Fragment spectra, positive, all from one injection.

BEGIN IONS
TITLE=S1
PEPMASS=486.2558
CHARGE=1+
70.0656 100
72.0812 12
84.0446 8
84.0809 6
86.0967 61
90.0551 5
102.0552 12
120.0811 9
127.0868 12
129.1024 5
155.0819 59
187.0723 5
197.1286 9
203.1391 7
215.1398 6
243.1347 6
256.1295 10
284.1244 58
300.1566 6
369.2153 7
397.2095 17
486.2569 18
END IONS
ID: Ion C21H36N5O8+, likely [M+H]+ of C21H35N5O8; structure open. Likely class: Polypeptides. RT 215 s.
Structure candidates for C21H35N5O8 [M+H]+, most likely first: CCC(C)C(NC(=O)C(CCC(=O)O)NC(=O)CNC(=O)C1CCCN1)C(=O)NC(C)C(=O)O (in silico) 0.07 | CC(C)CC(NC(=O)C(CCC(=O)O)NC(=O)CNC(=O)C1CCCN1)C(=O)NC(C)C(=O)O (in silico) 0.03 | something else 0.90
Peaks: 486.2569 C21H36N5O8+ precursor | 397.2095 C18H29N4O6+ (loss of C3H7NO2) | 300.1566 C13H22N3O5+ (loss of C8H14N2O3) | 284.1244 C12H18N3O5+ | 256.1295 C11H18N3O4+ | 243.1347 C11H19N2O4+ | 215.1398 C10H19N2O3+ | 203.1391 C9H19N2O3+ | 197.1286 C10H17N2O2+ | 187.0723 C7H11N2O4+ | 155.0819 C7H11N2O2+ | 127.0868 C6H11N2O+ | 120.0811 C8H10N+ | 102.0552 C4H8NO2+ | 90.0551 C3H8NO2+ | 86.0967 C5H12N+ | 84.0809 C5H10N+ | 84.0446 C4H6NO+ | 72.0812 C4H10N+ | 70.0656 C4H8N+

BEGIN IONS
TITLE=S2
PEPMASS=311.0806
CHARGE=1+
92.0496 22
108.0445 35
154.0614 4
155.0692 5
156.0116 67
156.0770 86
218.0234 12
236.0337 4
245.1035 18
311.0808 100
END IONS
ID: C12H14N4O4S, seen as [M+H]+. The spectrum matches Sulfadimethoxine, COc1cc(NS(=O)(=O)c2ccc(N)cc2)nc(OC)n1 (MSI level 2). The isomer Sulfadoxine (COc1ncnc(NS(=O)(=O)c2ccc(N)cc2)c1OC) fits about as well. RT 217 s.
Peaks: 311.0808 C12H15N4O4S+ precursor | 245.1035 C12H13N4O2+ (loss of H2O2S) | 218.0234 C6H8N3O4S+ (loss of C6H7N) | 156.0770 C6H10N3O2+ (loss of C6H5NO2S) | 156.0116 C6H6NO2S+ (loss of C6H9N3O2) | 154.0614 C6H8N3O2+ (loss of C6H7NO2S) | 108.0445 C6H6NO+ | 92.0496 C6H6N+

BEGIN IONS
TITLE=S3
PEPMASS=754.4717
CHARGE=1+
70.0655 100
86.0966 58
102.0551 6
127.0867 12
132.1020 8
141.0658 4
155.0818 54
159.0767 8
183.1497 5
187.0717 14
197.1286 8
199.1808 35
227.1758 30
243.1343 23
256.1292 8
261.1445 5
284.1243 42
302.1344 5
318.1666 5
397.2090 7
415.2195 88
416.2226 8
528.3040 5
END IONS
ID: Ion C36H64N7O10+, likely [M+H]+ of C36H63N7O10; structure open. RT 221 s.
Peaks: 528.3040 C24H42N5O8+ | 415.2195 C18H31N4O7+ | 302.1344 C12H20N3O6+ | 284.1243 C12H18N3O5+ | 261.1445 C11H21N2O5+ | 256.1292 C11H18N3O4+ | 243.1343 C11H19N2O4+ | 227.1758 C12H23N2O2+ | 199.1808 C11H23N2O+ | 197.1286 C10H17N2O2+ | 187.0717 C7H11N2O4+ | 183.1497 C10H19N2O+ | 159.0767 C6H11N2O3+ | 155.0818 C7H11N2O2+ | 141.0658 C6H9N2O2+ | 132.1020 C6H14NO2+ | 127.0867 C6H11N2O+ | 102.0551 C4H8NO2+ | 86.0966 C5H12N+ | 70.0655 C4H8N+

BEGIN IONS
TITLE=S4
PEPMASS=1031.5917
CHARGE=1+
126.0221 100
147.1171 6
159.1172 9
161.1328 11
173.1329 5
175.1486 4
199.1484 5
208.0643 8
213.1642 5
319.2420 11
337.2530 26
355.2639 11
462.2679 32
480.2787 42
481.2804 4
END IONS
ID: The ion is C52H91N2O14S2+. RT 222 s.
Structure candidates for C26H45NO7S [2M+H]+, most likely first: taurohyocholic acid, CC(CCC(=O)NCCS(=O)(=O)O)C1CCC2C3C(O)C(O)C4CC(O)CCC4(C)C3CCC12C 0.30 | something else 0.70
Peaks: 480.2787 C26H42NO5S+ | 462.2679 C26H40NO4S+ | 355.2639 C24H35O2+ | 213.1642 C16H21+ | 208.0643 C7H14NO4S+ | 199.1484 C15H19+ | 175.1486 C13H19+ | 173.1329 C13H17+ | 161.1328 C12H17+ | 159.1172 C12H15+ | 147.1171 C11H15+ | 126.0221 C2H8NO3S+

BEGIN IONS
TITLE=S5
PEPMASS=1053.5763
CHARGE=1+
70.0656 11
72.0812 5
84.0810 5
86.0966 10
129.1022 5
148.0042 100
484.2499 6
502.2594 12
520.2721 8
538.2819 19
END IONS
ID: The ion is C52H90N2NaO14S2+. RT 223 s.
Structure candidates for C26H45NO7S [2M+Na]+, most likely first: taurohyocholic acid, CC(CCC(=O)NCCS(=O)(=O)O)C1CCC2C3C(O)C(O)C4CC(O)CCC4(C)C3CCC12C 0.13 | Taurocholic acid, CC(CCC(=O)NCCS(=O)(=O)O)C1CCC2C3C(O)CC4CC(O)CCC4(C)C3CC(O)C12C 0.07 | something else 0.80
Peaks: 148.0042 C2H7NNaO3S+ | 86.0966 C5H12N+ | 84.0810 C5H10N+ | 72.0812 C4H10N+ | 70.0656 C4H8N+

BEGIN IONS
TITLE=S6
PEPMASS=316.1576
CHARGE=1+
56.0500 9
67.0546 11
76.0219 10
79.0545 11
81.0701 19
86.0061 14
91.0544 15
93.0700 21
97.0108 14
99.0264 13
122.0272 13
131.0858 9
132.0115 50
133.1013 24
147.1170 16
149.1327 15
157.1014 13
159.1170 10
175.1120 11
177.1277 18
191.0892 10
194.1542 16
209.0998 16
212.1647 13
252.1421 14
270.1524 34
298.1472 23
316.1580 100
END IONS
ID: Ion C15H26NO4S+, likely [M+H]+ of C15H25NO4S; structure open. RT 224 s.
Structure candidates for C15H25NO4S [M+H]+, most likely first: O=C(O)CCCCCCC=CCCC1NC(C(=O)O)CS1 (in silico) 0.11 | something else 0.89
Peaks: 316.1580 C15H26NO4S+ precursor | 298.1472 C15H24NO3S+ (loss of H2O) | 270.1524 C14H24NO2S+ (loss of CH2O2) | 252.1421 C14H22NOS+ (loss of CH2O2 + H2O) | 212.1647 C12H22NO2+ (loss of C3H4O2S) | 209.0998 C12H17OS+ (loss of C3H9NO3) | 194.1542 C12H20NO+ (loss of C3H6O3S) | 191.0892 C12H15S+ (loss of C3H11NO4) | 177.1277 C12H17O+ (loss of C3H9NO3S) | 175.1120 C12H15O+ (loss of C3H11NO3S) | 159.1170 C12H15+ (loss of C3H11NO4S) | 157.1014 C12H13+ (loss of C3H13NO4S) | 149.1327 C11H17+ (loss of C4H9NO4S) | 147.1170 C11H15+ (loss of C4H11NO4S) | 133.1013 C10H13+ (loss of C5H13NO4S) | 132.0115 C4H6NO2S+ (loss of C11H20O2) | 131.0858 C10H11+ (loss of C5H15NO4S) | 122.0272 C3H8NO2S+ (loss of C12H18O2) | 99.0264 C5H7S+ | 97.0108 C5H5S+ | 93.0700 C7H9+ | 91.0544 C7H7+ | 86.0061 C3H4NS+ | 81.0701 C6H9+ | 79.0545 C6H7+ | 76.0219 C2H6NS+ | 67.0546 C5H7+ | 56.0500 C3H6N+

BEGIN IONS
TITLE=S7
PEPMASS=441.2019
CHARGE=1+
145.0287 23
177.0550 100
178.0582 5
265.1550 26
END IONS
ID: Diferuloyl putrescine, C24H28N2O6, [M+H]+, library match (level 2). SMILES COc1cc(C=CC(=O)NCCCCNC(=O)C=Cc2ccc(O)c(OC)c2)ccc1O. RT 224 s.
Peaks: 265.1550 C14H21N2O3+ (loss of C10H8O3) | 177.0550 C10H9O3+ feruloyl acylium | 145.0287 C9H5O2+

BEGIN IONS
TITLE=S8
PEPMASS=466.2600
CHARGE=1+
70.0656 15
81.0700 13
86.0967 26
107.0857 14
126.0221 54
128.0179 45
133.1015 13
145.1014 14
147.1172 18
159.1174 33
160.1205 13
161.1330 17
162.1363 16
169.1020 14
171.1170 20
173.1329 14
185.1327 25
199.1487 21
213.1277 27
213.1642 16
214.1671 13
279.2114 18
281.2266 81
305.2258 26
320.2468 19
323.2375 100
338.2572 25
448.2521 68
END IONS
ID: Formula only (level 4): ion C25H40NO5S+; adduct uncertain. RT 226 s.
Peaks: 448.2521 C25H38NO4S+ (loss of H2O) | 323.2375 C23H31O+ (loss of C2H9NO4S) | 305.2258 C23H29+ (loss of C2H11NO5S) | 281.2266 C21H29+ (loss of C4H11NO5S) | 279.2114 C21H27+ (loss of C4H13NO5S) | 213.1642 C16H21+ | 213.1277 C15H17O+ | 199.1487 C15H19+ | 185.1327 C14H17+ | 173.1329 C13H17+ | 171.1170 C13H15+ | 169.1020 C13H13+ | 161.1330 C12H17+ | 159.1174 C12H15+ | 147.1172 C11H15+ | 145.1014 C11H13+ | 133.1015 C10H13+ | 126.0221 C2H8NO3S+ | 107.0857 C8H11+ | 86.0967 C5H12N+ | 81.0700 C6H9+ | 70.0656 C4H8N+

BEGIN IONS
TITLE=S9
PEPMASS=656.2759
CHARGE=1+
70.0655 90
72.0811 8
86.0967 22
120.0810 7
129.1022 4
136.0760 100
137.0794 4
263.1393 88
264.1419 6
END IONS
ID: The ion is C32H42N5O8S+. Likely class: Carboxylic acids and derivatives. RT 228 s.
Peaks: 263.1393 C14H19N2O3+ | 136.0760 C8H10NO+ | 120.0810 C8H10N+ | 86.0967 C5H12N+ | 72.0811 C4H10N+ | 70.0655 C4H8N+

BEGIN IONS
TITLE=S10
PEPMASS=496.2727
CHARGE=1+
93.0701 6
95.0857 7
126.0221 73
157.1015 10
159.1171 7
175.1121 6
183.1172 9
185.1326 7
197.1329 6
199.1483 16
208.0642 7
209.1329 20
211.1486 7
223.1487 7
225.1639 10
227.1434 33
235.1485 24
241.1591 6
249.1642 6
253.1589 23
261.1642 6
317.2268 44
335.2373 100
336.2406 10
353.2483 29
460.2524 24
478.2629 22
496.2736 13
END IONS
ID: The ion is C26H42NO6S+. Likely class: Steroids and steroid derivatives. RT 230 s.
Peaks: 496.2736 C26H42NO6S+ precursor | 478.2629 C26H40NO5S+ (loss of H2O) | 460.2524 C26H38NO4S+ (loss of 2 H2O) | 353.2483 C24H33O2+ (loss of C2H9NO4S) | 335.2373 C24H31O+ (loss of C2H11NO5S) | 317.2268 C24H29+ (loss of C2H13NO6S) | 261.1642 C20H21+ | 253.1589 C18H21O+ | 249.1642 C19H21+ | 241.1591 C17H21O+ | 235.1485 C18H19+ | 227.1434 C16H19O+ | 225.1639 C17H21+ | 223.1487 C17H19+ | 211.1486 C16H19+ | 209.1329 C16H17+ | 208.0642 C7H14NO4S+ | 199.1483 C15H19+ | 197.1329 C15H17+ | 185.1326 C14H17+ | 183.1172 C14H15+ | 175.1121 C12H15O+ | 159.1171 C12H15+ | 157.1015 C12H13+ | 126.0221 C2H8NO3S+ | 95.0857 C7H11+ | 93.0701 C7H9+

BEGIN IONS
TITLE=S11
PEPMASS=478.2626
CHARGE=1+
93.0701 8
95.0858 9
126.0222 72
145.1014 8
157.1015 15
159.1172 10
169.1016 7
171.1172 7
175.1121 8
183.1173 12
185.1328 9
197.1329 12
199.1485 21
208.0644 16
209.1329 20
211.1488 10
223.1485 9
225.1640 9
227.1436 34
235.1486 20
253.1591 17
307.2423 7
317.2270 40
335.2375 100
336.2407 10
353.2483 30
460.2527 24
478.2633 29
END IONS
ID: The ion is C26H40NO5S+. RT 231 s.
Peaks: 478.2633 C26H40NO5S+ precursor | 460.2527 C26H38NO4S+ (loss of H2O) | 353.2483 C24H33O2+ (loss of C2H7NO3S) | 335.2375 C24H31O+ (loss of C2H9NO4S) | 317.2270 C24H29+ (loss of C2H11NO5S) | 307.2423 C23H31+ (loss of C3H9NO5S) | 253.1591 C18H21O+ | 235.1486 C18H19+ | 227.1436 C16H19O+ | 225.1640 C17H21+ | 223.1485 C17H19+ | 211.1488 C16H19+ | 209.1329 C16H17+ | 208.0644 C7H14NO4S+ | 199.1485 C15H19+ | 197.1329 C15H17+ | 185.1328 C14H17+ | 183.1173 C14H15+ | 175.1121 C12H15O+ | 171.1172 C13H15+ | 169.1016 C13H13+ | 159.1172 C12H15+ | 157.1015 C12H13+ | 145.1014 C11H13+ | 126.0222 C2H8NO3S+ | 95.0858 C7H11+ | 93.0701 C7H9+

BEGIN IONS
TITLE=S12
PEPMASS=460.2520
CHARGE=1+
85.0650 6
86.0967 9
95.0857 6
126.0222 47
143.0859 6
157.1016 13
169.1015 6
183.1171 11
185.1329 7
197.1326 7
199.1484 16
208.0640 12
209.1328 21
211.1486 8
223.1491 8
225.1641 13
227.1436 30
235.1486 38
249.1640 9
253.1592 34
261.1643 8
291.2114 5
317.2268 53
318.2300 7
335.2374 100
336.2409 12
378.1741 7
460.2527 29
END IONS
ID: Level 3: related to the [M+H-2H2O]+ ion of a known compound, CC(CCC(=O)NCCS(=O)(=O)O)C1CCC2C3C(O)CC4CC(=O)CCC4(C)C3CC(O)C12C, with -H2O (-18.0106 Da). Ion formula C26H38NO4S+. The link is tentative. May be an in-source fragment of S10. RT 231 s.
Peaks: 460.2527 C26H38NO4S+ precursor | 335.2374 C24H31O+ (loss of C2H7NO3S) | 317.2268 C24H29+ (loss of C2H9NO4S) | 261.1643 C20H21+ (loss of C6H17NO4S) | 253.1592 C18H21O+ | 249.1640 C19H21+ | 235.1486 C18H19+ | 227.1436 C16H19O+ | 225.1641 C17H21+ | 223.1491 C17H19+ | 211.1486 C16H19+ | 209.1328 C16H17+ | 208.0640 C7H14NO4S+ | 199.1484 C15H19+ | 197.1326 C15H17+ | 185.1329 C14H17+ | 183.1171 C14H15+ | 169.1015 C13H13+ | 157.1016 C12H13+ | 143.0859 C11H11+ | 126.0222 C2H8NO3S+

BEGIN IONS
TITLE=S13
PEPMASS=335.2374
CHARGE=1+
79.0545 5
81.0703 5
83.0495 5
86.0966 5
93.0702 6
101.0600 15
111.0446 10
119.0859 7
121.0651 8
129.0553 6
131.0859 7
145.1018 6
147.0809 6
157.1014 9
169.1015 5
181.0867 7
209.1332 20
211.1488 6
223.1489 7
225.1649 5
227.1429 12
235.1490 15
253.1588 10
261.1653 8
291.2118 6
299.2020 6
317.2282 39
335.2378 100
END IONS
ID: The ion is best explained as C24H31O+. Possibly an in-source product of S10. RT 231 s.
Peaks: 335.2378 C24H31O+ precursor | 317.2282 C24H29+ (loss of H2O) | 291.2118 C22H27+ (loss of C2H4O) | 261.1653 C20H21+ (loss of C4H10O) | 253.1588 C18H21O+ (loss of C6H10) | 235.1490 C18H19+ (loss of C6H12O) | 227.1429 C16H19O+ (loss of C8H12) | 225.1649 C17H21+ (loss of C7H10O) | 223.1489 C17H19+ (loss of C7H12O) | 211.1488 C16H19+ (loss of C8H12O) | 209.1332 C16H17+ (loss of C8H14O) | 169.1015 C13H13+ (loss of C11H18O) | 157.1014 C12H13+ (loss of C12H18O) | 147.0809 C10H11O+ (loss of C14H20) | 145.1018 C11H13+ (loss of C13H18O) | 131.0859 C10H11+ | 121.0651 C8H9O+ | 119.0859 C9H11+ | 93.0702 C7H9+ | 83.0495 C5H7O+ | 81.0703 C6H9+ | 79.0545 C6H7+

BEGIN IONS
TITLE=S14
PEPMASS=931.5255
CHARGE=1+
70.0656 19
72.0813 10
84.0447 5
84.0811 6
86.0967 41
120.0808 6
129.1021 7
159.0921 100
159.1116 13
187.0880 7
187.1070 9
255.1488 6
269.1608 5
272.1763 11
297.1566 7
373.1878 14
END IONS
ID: The ion is C44H71N10O12+. RT 232 s.
Peaks: 272.1763 C16H22N3O+ | 255.1488 C16H19N2O+ | 159.0921 C10H11N2+ | 120.0808 C8H10N+ | 86.0967 C5H12N+ | 84.0811 C5H10N+ | 84.0447 C4H6NO+ | 72.0813 C4H10N+ | 70.0656 C4H8N+

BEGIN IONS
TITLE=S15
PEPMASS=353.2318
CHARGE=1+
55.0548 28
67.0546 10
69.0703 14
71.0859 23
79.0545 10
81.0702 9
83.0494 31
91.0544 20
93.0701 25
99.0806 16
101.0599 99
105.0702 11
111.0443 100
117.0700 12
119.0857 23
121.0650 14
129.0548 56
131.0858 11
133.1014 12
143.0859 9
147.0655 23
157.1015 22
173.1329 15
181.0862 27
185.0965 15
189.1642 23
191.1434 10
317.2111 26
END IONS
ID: The ion is C20H33O5+. RT 233 s.
Peaks: 317.2111 C20H29O3+ (loss of 2 H2O) | 191.1434 C13H19O+ (loss of C7H14O4) | 189.1642 C14H21+ (loss of C6H12O5) | 185.0965 C13H13O+ (loss of C7H20O4) | 181.0862 C10H13O3+ (loss of C10H20O2) | 173.1329 C13H17+ (loss of C7H16O5) | 157.1015 C12H13+ (loss of C8H20O5) | 147.0655 C6H11O4+ | 143.0859 C11H11+ | 133.1014 C10H13+ | 131.0858 C10H11+ | 129.0548 C6H9O3+ | 121.0650 C8H9O+ | 119.0857 C9H11+ | 117.0700 C9H9+ | 111.0443 C6H7O2+ | 105.0702 C8H9+ | 101.0599 C5H9O2+ | 99.0806 C6H11O+ | 93.0701 C7H9+ | 91.0544 C7H7+ | 83.0494 C5H7O+ | 81.0702 C6H9+ | 79.0545 C6H7+ | 71.0859 C5H11+ | 69.0703 C5H9+ | 67.0546 C5H7+ | 55.0548 C4H7+

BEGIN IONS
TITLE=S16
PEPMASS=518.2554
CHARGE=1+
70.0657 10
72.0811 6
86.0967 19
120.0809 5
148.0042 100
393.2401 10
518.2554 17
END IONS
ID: Ion C26H41NNaO6S+, likely [M+Na]+ of C26H41NO6S; structure open. Likely class: Steroids and steroid derivatives. RT 237 s.
Peaks: 518.2554 C26H41NNaO6S+ precursor | 393.2401 C24H34NaO3+ (loss of C2H7NO3S) | 148.0042 C2H7NNaO3S+ | 120.0809 C8H10N+ | 86.0967 C5H12N+ | 72.0811 C4H10N+ | 70.0657 C4H8N+

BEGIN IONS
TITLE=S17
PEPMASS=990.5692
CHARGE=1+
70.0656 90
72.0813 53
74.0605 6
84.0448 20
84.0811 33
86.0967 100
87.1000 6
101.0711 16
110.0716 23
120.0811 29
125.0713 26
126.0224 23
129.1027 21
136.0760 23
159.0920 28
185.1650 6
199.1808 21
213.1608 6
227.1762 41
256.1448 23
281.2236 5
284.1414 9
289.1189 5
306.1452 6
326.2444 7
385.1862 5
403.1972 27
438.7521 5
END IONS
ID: The ion is C51H76N9O11+. RT 237 s.
Peaks: 326.2444 C17H32N3O3+ | 306.1452 C15H20N3O4+ | 281.2236 C16H29N2O2+ | 256.1448 C15H18N3O+ | 227.1762 C12H23N2O2+ | 213.1608 C11H21N2O2+ | 199.1808 C11H23N2O+ | 185.1650 C10H21N2O+ | 159.0920 C10H11N2+ | 136.0760 C8H10NO+ | 125.0713 C6H9N2O+ | 120.0811 C8H10N+ | 110.0716 C5H8N3+ | 101.0711 C4H9N2O+ | 86.0967 C5H12N+ | 84.0811 C5H10N+ | 84.0448 C4H6NO+ | 74.0605 C3H8NO+ | 72.0813 C4H10N+ | 70.0656 C4H8N+

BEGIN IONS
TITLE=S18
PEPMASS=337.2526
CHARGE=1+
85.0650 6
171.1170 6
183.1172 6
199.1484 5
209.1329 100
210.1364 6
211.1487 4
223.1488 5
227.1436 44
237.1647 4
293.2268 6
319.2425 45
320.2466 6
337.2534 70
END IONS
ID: Tentative composition C24H33O+. RT 253 s.
Peaks: 337.2534 C24H33O+ precursor | 319.2425 C24H31+ (loss of H2O) | 293.2268 C22H29+ (loss of C2H4O) | 237.1647 C18H21+ (loss of C6H12O) | 227.1436 C16H19O+ (loss of C8H14) | 223.1488 C17H19+ (loss of C7H14O) | 211.1487 C16H19+ (loss of C8H14O) | 209.1329 C16H17+ (loss of C8H16O) | 199.1484 C15H19+ (loss of C9H14O) | 183.1172 C14H15+ (loss of C10H18O) | 171.1170 C13H15+ (loss of C11H18O) | 85.0650 C5H9O+

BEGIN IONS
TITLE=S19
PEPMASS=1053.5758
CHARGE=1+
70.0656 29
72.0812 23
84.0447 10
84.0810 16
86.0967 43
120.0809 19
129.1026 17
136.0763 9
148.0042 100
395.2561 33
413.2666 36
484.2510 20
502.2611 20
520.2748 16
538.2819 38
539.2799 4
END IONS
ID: The ion is C52H90N2NaO14S2+. RT 254 s.
Structure candidates for C26H45NO7S [2M+Na]+, most likely first: taurohyocholic acid, CC(CCC(=O)NCCS(=O)(=O)O)C1CCC2C3C(O)C(O)C4CC(O)CCC4(C)C3CCC12C 0.13 | Taurocholic acid, CC(CCC(=O)NCCS(=O)(=O)O)C1CCC2C3C(O)CC4CC(O)CCC4(C)C3CC(O)C12C 0.07 | something else 0.80
Peaks: 136.0763 C8H10NO+ | 120.0809 C8H10N+ | 86.0967 C5H12N+ | 84.0810 C5H10N+ | 84.0447 C4H6NO+ | 72.0812 C4H10N+ | 70.0656 C4H8N+

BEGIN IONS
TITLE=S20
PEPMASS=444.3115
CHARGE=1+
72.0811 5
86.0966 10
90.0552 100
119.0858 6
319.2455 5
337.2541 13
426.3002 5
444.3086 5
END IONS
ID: The ion is C27H42NO4+. Likely class: Steroids and steroid derivatives. RT 258 s.
Peaks: 444.3086 C27H42NO4+ precursor | 426.3002 C27H40NO3+ (loss of H2O) | 337.2541 C24H33O+ (loss of C3H9NO3) | 119.0858 C9H11+ | 90.0552 C3H8NO2+ | 86.0966 C5H12N+ | 72.0811 C4H10N+

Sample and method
Source: Mus musculus
MS platform: Q Exactive
Study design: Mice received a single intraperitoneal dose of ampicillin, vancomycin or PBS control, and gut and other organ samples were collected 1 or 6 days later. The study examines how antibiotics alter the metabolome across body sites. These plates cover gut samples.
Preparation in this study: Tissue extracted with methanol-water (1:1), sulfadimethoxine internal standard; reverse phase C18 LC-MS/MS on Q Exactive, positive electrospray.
This injection: material: duodenum; extract: methanol-water (1:1); method: reverse phase C18, positive ESI, Q Exactive
Study: ABX 3D Mouse Plates 1-16
MassIVE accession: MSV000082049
